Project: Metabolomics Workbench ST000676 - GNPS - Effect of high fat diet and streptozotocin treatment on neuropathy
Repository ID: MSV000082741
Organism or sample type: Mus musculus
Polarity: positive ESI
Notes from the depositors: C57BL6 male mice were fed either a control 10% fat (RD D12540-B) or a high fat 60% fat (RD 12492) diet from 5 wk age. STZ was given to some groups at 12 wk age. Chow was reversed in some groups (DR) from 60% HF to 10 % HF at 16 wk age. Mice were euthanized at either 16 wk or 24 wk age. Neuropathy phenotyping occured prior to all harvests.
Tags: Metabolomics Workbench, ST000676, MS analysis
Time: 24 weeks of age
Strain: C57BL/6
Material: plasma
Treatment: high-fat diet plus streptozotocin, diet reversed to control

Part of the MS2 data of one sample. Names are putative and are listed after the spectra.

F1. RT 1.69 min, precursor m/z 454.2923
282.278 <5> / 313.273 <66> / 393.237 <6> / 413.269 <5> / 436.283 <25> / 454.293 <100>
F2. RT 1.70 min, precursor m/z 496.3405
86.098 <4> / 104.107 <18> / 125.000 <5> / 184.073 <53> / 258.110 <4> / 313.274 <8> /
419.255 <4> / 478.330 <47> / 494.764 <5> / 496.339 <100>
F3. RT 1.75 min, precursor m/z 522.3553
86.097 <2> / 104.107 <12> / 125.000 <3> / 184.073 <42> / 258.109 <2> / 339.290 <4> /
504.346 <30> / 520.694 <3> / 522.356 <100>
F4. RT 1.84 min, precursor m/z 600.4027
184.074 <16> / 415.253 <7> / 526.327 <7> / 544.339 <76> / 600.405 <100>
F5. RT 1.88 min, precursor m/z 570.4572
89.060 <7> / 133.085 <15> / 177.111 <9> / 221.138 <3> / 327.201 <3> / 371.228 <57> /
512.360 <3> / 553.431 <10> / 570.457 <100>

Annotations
F1 (454.2923): Level 3: LPE 16:0 | C21H44NO7P | [M+H]+.
Peak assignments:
  m/z 454.293 C21H45NO7P+ precursor
  m/z 436.283 C21H43NO6P+
  m/z 393.237 C19H38O6P+
  m/z 313.273 C19H37O3+
  m/z 282.278 C18H36NO+
F2 (496.3405): Level 3: LPC 16:0 | C24H50NO7P | [M+H]+.
Peak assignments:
  m/z 496.339 C24H51NO7P+ precursor
  m/z 478.330 C24H49NO6P+
  m/z 419.255 C21H40O6P+
  m/z 313.274 C19H37O3+
  m/z 258.110 C8H21NO6P+
  m/z 184.073 C5H15NO4P+
  m/z 125.000 C2H6O4P+
  m/z 104.107 C5H14NO+
F3 (522.3553): lysophosphatidylcholine; LPC 18:1; C26H52NO7P; [M+H]+.
Peak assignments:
  m/z 522.356 C26H53NO7P+ precursor
  m/z 504.346 C26H51NO6P+
  m/z 339.290 C21H39O3+
  m/z 258.109 C8H21NO6P+
  m/z 184.073 C5H15NO4P+
  m/z 125.000 C2H6O4P+
  m/z 104.107 C5H14NO+
  m/z 86.097 C5H12N+
F4 (600.4027): No annotation.
F5 (570.4572): Likely formula C29H60O9 ([M+NH4]+, ion C29H64NO9+). Likely class: Organooxygen compounds.
Candidates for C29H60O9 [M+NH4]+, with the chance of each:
  CCCCCCCCCCCC(C)OCCOCCOCCOCCOCCOCCOCCOCCO, p=0.23
  CCCCCCCCCCCCCOCCOCCOCCOCCOCCOCCOCCOCCO, p=0.06
  CCCCCCC(CCCCCC)OCCOCCOCCOCCOCCOCCOCCOCCO (in silico), p=0.03
  other, p=0.68
Peak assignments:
  m/z 570.457 C29H64NO9+ precursor
  m/z 553.431 C29H61O9+
  m/z 371.228 C16H35O9+
  m/z 327.201 C14H31O8+
  m/z 221.138 C10H21O5+
  m/z 177.111 C8H17O4+
  m/z 133.085 C6H13O3+
  m/z 89.060 C4H9O2+
